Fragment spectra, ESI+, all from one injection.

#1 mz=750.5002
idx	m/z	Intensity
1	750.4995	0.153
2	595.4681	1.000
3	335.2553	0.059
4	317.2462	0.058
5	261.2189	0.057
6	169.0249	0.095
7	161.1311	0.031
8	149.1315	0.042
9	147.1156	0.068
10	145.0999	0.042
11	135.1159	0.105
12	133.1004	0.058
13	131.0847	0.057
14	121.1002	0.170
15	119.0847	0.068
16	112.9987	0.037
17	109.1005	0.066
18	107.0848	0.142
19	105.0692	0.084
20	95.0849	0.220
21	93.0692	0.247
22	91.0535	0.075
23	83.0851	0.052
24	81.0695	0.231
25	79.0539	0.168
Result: Composition C42H73NO8P+; not identified further. Likely class: Glycerophospholipids. Retention time: 6.1 min.
Assigned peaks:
  750.4995 C42H73NO8P+ precursor
  335.2553 C21H35O3+
  317.2462 C21H33O2+
  261.2189 C18H29O+
  169.0249 C4H10O5P+
  149.1315 C11H17+
  147.1156 C11H15+
  145.0999 C11H13+
  135.1159 C10H15+
  133.1004 C10H13+
  131.0847 C10H11+
  121.1002 C9H13+
  119.0847 C9H11+
  109.1005 C8H13+
  107.0848 C8H11+
  105.0692 C8H9+
  95.0849 C7H11+
  93.0692 C7H9+
  91.0535 C7H7+
  83.0851 C6H11+
  81.0695 C6H9+
  79.0539 C6H7+

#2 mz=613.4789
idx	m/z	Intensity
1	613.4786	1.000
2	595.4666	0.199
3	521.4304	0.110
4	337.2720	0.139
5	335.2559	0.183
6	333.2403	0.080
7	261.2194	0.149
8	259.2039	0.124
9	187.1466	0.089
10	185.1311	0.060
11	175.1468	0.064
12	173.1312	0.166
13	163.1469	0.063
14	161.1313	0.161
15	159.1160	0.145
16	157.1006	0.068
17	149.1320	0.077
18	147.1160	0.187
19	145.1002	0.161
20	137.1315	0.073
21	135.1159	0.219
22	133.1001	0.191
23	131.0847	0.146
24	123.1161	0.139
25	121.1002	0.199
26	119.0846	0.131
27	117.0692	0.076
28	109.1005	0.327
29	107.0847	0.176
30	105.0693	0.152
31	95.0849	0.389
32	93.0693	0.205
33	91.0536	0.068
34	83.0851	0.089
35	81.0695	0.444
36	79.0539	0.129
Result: Ion C39H65O5+, likely [M+H]+ of C39H64O5; structure open. Likely class: Glycerolipids. Retention time: 6.2 min.
Assigned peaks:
  613.4786 C39H65O5+ precursor
  595.4666 C39H63O4+ loss of H2O
  521.4304 C36H57O2+ loss of C3H8O3
  337.2720 C21H37O3+
  335.2559 C21H35O3+
  333.2403 C21H33O3+
  261.2194 C18H29O+
  259.2039 C18H27O+
  187.1466 C14H19+
  185.1311 C14H17+
  175.1468 C13H19+
  173.1312 C13H17+
  163.1469 C12H19+
  161.1313 C12H17+
  159.1160 C12H15+
  157.1006 C12H13+
  149.1320 C11H17+
  147.1160 C11H15+
  145.1002 C11H13+
  137.1315 C10H17+
  135.1159 C10H15+
  133.1001 C10H13+
  131.0847 C10H11+
  123.1161 C9H15+
  121.1002 C9H13+
  119.0846 C9H11+
  117.0692 C9H9+
  109.1005 C8H13+
  107.0847 C8H11+
  105.0693 C8H9+
  95.0849 C7H11+
  93.0693 C7H9+
  91.0536 C7H7+
  83.0851 C6H11+
  81.0695 C6H9+
  79.0539 C6H7+

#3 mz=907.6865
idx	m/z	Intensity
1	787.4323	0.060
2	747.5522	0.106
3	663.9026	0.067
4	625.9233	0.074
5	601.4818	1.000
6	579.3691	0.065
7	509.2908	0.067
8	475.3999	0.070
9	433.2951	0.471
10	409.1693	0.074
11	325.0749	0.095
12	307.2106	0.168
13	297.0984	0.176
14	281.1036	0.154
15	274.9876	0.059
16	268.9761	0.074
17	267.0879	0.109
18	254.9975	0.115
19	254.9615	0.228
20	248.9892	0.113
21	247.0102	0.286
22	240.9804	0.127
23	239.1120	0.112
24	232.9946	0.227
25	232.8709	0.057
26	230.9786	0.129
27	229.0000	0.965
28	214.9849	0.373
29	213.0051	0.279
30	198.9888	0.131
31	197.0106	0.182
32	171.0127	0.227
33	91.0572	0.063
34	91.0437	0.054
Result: No annotation. Retention time: 6.3 min.

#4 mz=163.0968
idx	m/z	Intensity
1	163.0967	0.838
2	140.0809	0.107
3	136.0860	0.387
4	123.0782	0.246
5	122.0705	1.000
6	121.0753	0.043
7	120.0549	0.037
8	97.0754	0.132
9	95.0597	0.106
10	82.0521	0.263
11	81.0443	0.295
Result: Composition C8H11N4+; not identified further. Retention time: 6.0 min.
Assigned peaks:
  163.0967 C8H11N4+ precursor
  136.0860 C7H10N3+ loss of HCN
  123.0782 C6H9N3+•
  122.0705 C6H8N3+ loss of C2H3N
  121.0753 C7H9N2+ loss of CH2N2
  97.0754 C5H9N2+ loss of C3H2N2
  95.0597 C5H7N2+ loss of C3H4N2
  81.0443 C4H5N2+ loss of C4H6N2

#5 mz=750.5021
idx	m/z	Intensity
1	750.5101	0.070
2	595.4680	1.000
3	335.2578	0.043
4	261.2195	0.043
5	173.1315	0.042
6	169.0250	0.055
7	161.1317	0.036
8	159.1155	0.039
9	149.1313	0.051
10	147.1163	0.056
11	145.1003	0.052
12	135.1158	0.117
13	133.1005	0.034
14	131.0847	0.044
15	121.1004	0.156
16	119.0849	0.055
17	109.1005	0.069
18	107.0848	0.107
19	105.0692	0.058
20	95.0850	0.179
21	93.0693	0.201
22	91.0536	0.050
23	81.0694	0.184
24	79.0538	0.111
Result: Composition C42H73NO8P+; not identified further. Likely class: Glycerophospholipids. Retention time: 6.0 min.
Assigned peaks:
  750.5101 C42H73NO8P+ precursor
  261.2195 C18H29O+
  173.1315 C13H17+
  169.0250 C4H10O5P+
  149.1313 C11H17+
  147.1163 C11H15+
  145.1003 C11H13+
  135.1158 C10H15+
  131.0847 C10H11+
  121.1004 C9H13+
  119.0849 C9H11+
  109.1005 C8H13+
  107.0848 C8H11+
  105.0692 C8H9+
  95.0850 C7H11+
  93.0693 C7H9+
  91.0536 C7H7+
  81.0694 C6H9+
  79.0538 C6H7+

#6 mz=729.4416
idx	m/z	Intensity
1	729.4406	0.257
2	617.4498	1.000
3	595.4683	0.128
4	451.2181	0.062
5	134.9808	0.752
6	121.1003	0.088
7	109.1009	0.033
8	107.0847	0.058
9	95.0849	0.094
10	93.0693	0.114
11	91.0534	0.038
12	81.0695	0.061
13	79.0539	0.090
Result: CCC=CCC=CCC=CCCCCCCCC(=O)OCC(COP(=O)(O)OC)OC(=O)CCCCCCCC=CCC=CCC=CCC or a close isomer (C40H67O8P, [M+Na]+). Likely class: Glycerophospholipids. Retention time: 6.5 min.
Assigned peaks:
  729.4406 C40H67NaO8P+ precursor
  451.2181 C22H37NaO6P+
  134.9808 CH5NaO4P+
  121.1003 C9H13+
  107.0847 C8H11+
  95.0849 C7H11+
  93.0693 C7H9+
  81.0695 C6H9+
  79.0539 C6H7+
Possible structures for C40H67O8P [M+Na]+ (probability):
  CCC=CCC=CCC=CCCCCCCCC(=O)OCC(COP(=O)(O)OC)OC(=O)CCCCCCCC=CCC=CCC=CCC: 42%
  CCC=CCC=CCC=CCC=CCCCCCCC(=O)OC(COC(=O)CCCCCCCC=CCC=CCCC)COP(=O)(O)OC: 7%
  something else: 51%

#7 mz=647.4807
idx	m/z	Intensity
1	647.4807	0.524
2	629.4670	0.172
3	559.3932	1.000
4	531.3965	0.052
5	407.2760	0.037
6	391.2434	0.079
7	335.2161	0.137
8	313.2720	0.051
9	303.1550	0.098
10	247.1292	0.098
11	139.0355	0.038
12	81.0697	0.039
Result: Not annotated. Retention time: 6.1 min.

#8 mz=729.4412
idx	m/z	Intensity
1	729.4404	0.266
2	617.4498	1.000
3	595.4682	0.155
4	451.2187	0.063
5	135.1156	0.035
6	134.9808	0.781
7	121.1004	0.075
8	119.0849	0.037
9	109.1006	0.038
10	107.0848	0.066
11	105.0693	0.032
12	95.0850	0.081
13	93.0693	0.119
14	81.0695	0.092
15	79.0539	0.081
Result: CCC=CCC=CCC=CCCCCCCCC(=O)OCC(COP(=O)(O)OC)OC(=O)CCCCCCCC=CCC=CCC=CCC or a close isomer (C40H67O8P, [M+Na]+). Likely class: Glycerophospholipids. Retention time: 6.4 min.
Assigned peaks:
  729.4404 C40H67NaO8P+ precursor
  451.2187 C22H37NaO6P+
  134.9808 CH5NaO4P+
  121.1004 C9H13+
  107.0848 C8H11+
  95.0850 C7H11+
  93.0693 C7H9+
  81.0695 C6H9+
  79.0539 C6H7+
Possible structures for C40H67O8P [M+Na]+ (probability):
  CCC=CCC=CCC=CCCCCCCCC(=O)OCC(COP(=O)(O)OC)OC(=O)CCCCCCCC=CCC=CCC=CCC: 42%
  CCC=CCC=CCC=CCC=CCCCCCCC(=O)OC(COC(=O)CCCCCCCC=CCC=CCCC)COP(=O)(O)OC: 7%
  something else: 51%

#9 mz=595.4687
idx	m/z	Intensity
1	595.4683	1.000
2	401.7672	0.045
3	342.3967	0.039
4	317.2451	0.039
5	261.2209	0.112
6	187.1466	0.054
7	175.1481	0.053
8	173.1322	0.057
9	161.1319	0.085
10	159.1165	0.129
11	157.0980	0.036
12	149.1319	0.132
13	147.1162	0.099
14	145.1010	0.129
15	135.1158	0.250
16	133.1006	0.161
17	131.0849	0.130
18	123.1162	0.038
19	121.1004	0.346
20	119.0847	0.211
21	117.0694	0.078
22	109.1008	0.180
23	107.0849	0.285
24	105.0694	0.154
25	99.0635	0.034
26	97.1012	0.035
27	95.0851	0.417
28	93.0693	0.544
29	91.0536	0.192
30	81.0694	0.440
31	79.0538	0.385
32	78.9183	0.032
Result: Composition C39H63O4+; not identified further. Likely class: Glycerolipids. Retention time: 6.0 min.
Assigned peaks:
  595.4683 C39H63O4+ precursor
  317.2451 C21H33O2+
  187.1466 C14H19+
  173.1322 C13H17+
  161.1319 C12H17+
  159.1165 C12H15+
  149.1319 C11H17+
  147.1162 C11H15+
  145.1010 C11H13+
  135.1158 C10H15+
  133.1006 C10H13+
  131.0849 C10H11+
  123.1162 C9H15+
  121.1004 C9H13+
  119.0847 C9H11+
  117.0694 C9H9+
  109.1008 C8H13+
  107.0849 C8H11+
  105.0694 C8H9+
  97.1012 C7H13+
  95.0851 C7H11+
  93.0693 C7H9+
  91.0536 C7H7+
  81.0694 C6H9+
  79.0538 C6H7+

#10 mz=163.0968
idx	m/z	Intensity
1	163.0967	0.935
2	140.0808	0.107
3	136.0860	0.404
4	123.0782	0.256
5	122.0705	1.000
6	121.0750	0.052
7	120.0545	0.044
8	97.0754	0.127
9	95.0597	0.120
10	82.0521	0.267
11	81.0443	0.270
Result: Composition C8H11N4+; not identified further. Retention time: 6.3 min.
Assigned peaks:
  163.0967 C8H11N4+ precursor
  136.0860 C7H10N3+ loss of HCN
  123.0782 C6H9N3+•
  122.0705 C6H8N3+ loss of C2H3N
  121.0750 C7H9N2+ loss of CH2N2
  120.0545 C6H6N3+ loss of C2H5N
  97.0754 C5H9N2+ loss of C3H2N2
  95.0597 C5H7N2+ loss of C3H4N2
  81.0443 C4H5N2+ loss of C4H6N2

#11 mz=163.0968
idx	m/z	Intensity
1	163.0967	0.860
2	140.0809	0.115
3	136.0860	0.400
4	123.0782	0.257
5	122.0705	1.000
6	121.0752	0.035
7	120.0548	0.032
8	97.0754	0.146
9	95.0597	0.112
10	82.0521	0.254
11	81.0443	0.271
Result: Composition C8H11N4+; not identified further. Retention time: 6.1 min.
Assigned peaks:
  163.0967 C8H11N4+ precursor
  136.0860 C7H10N3+ loss of HCN
  123.0782 C6H9N3+•
  122.0705 C6H8N3+ loss of C2H3N
  97.0754 C5H9N2+ loss of C3H2N2
  95.0597 C5H7N2+ loss of C3H4N2
  81.0443 C4H5N2+ loss of C4H6N2

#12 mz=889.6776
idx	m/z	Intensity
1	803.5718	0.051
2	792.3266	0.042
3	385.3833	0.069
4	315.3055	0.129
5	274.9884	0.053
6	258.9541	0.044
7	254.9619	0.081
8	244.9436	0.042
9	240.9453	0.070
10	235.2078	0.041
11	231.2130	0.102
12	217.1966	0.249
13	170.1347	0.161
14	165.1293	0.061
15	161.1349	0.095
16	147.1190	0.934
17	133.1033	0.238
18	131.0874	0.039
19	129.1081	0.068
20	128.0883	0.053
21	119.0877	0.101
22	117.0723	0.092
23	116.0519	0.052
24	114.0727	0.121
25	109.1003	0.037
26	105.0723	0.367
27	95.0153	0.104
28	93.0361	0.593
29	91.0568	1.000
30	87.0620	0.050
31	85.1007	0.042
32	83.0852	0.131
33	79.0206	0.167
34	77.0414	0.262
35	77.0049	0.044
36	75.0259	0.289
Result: No confident match or formula. Retention time: 6.6 min.

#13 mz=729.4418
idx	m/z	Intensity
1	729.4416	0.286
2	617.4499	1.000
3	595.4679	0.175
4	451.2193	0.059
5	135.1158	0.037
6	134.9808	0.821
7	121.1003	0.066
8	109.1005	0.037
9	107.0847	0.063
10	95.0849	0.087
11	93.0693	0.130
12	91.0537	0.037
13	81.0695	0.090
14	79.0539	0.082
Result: CCC=CCC=CCC=CCCCCCCCC(=O)OCC(COP(=O)(O)OC)OC(=O)CCCCCCCC=CCC=CCC=CCC or a close isomer (C40H67O8P, [M+Na]+). Likely class: Glycerophospholipids. Retention time: 6.2 min.
Assigned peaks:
  729.4416 C40H67NaO8P+ precursor
  451.2193 C22H37NaO6P+
  134.9808 CH5NaO4P+
  121.1003 C9H13+
  107.0847 C8H11+
  95.0849 C7H11+
  93.0693 C7H9+
  81.0695 C6H9+
  79.0539 C6H7+
Possible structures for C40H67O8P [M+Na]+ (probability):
  CCC=CCC=CCC=CCCCCCCCC(=O)OCC(COP(=O)(O)OC)OC(=O)CCCCCCCC=CCC=CCC=CCC: 42%
  CCC=CCC=CCC=CCC=CCCCCCCC(=O)OC(COC(=O)CCCCCCCC=CCC=CCCC)COP(=O)(O)OC: 7%
  something else: 51%

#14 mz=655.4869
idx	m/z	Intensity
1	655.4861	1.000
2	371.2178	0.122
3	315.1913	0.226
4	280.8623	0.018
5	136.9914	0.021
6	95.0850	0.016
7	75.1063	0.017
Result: Not annotated. Retention time: 6.4 min.

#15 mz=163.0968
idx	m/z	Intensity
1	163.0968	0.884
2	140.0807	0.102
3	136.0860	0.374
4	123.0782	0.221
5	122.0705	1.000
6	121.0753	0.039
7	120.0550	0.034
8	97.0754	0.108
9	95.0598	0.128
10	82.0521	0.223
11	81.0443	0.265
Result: Composition C8H11N4+; not identified further. Retention time: 6.6 min.
Assigned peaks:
  163.0968 C8H11N4+ precursor
  136.0860 C7H10N3+ loss of HCN
  123.0782 C6H9N3+•
  122.0705 C6H8N3+ loss of C2H3N
  97.0754 C5H9N2+ loss of C3H2N2
  95.0598 C5H7N2+ loss of C3H4N2
  81.0443 C4H5N2+ loss of C4H6N2

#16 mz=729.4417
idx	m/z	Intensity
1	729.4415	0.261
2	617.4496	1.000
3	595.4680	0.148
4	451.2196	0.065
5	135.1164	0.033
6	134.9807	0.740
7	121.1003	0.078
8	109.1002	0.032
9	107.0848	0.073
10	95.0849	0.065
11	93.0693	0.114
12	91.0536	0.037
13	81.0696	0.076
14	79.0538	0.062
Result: CCC=CCC=CCC=CCCCCCCCC(=O)OCC(COP(=O)(O)OC)OC(=O)CCCCCCCC=CCC=CCC=CCC or a close isomer (C40H67O8P, [M+Na]+). Likely class: Glycerophospholipids. Retention time: 5.9 min.
Assigned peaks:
  729.4415 C40H67NaO8P+ precursor
  134.9807 CH5NaO4P+
  121.1003 C9H13+
  107.0848 C8H11+
  95.0849 C7H11+
  93.0693 C7H9+
  81.0696 C6H9+
  79.0538 C6H7+
Possible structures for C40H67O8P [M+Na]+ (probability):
  CCC=CCC=CCC=CCCCCCCCC(=O)OCC(COP(=O)(O)OC)OC(=O)CCCCCCCC=CCC=CCC=CCC: 42%
  CCC=CCC=CCC=CCC=CCCCCCCC(=O)OC(COC(=O)CCCCCCCC=CCC=CCCC)COP(=O)(O)OC: 7%
  something else: 51%

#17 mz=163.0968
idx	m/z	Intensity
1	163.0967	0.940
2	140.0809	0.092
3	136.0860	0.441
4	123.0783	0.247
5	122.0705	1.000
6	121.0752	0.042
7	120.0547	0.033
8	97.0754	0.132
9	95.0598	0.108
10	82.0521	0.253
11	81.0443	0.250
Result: Composition C8H11N4+; not identified further. Retention time: 6.4 min.
Assigned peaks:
  163.0967 C8H11N4+ precursor
  136.0860 C7H10N3+ loss of HCN
  123.0783 C6H9N3+•
  122.0705 C6H8N3+ loss of C2H3N
  121.0752 C7H9N2+ loss of CH2N2
  97.0754 C5H9N2+ loss of C3H2N2
  95.0598 C5H7N2+ loss of C3H4N2
  81.0443 C4H5N2+ loss of C4H6N2

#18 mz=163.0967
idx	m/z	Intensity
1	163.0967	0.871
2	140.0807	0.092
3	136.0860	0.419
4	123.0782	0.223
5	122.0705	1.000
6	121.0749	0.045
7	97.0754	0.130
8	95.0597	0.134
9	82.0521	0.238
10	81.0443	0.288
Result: Composition C8H11N4+; not identified further. Retention time: 6.5 min.
Assigned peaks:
  163.0967 C8H11N4+ precursor
  136.0860 C7H10N3+ loss of HCN
  123.0782 C6H9N3+•
  122.0705 C6H8N3+ loss of C2H3N
  121.0749 C7H9N2+ loss of CH2N2
  97.0754 C5H9N2+ loss of C3H2N2
  95.0597 C5H7N2+ loss of C3H4N2
  81.0443 C4H5N2+ loss of C4H6N2

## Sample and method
Organism: Cucumis melo
Instrument: Q Exactive
Preparation in this study: Radicles extracted with methanol; C18 UHPLC (Kinetex 50x2 mm) with water/acetonitrile + 0.1% formic acid gradient; Q-Exactive positive-mode data-dependent MS/MS.
Treatment: TasA
Material: seed radicle
Dataset: Bacterized roots 3 (missing samples)
Tags: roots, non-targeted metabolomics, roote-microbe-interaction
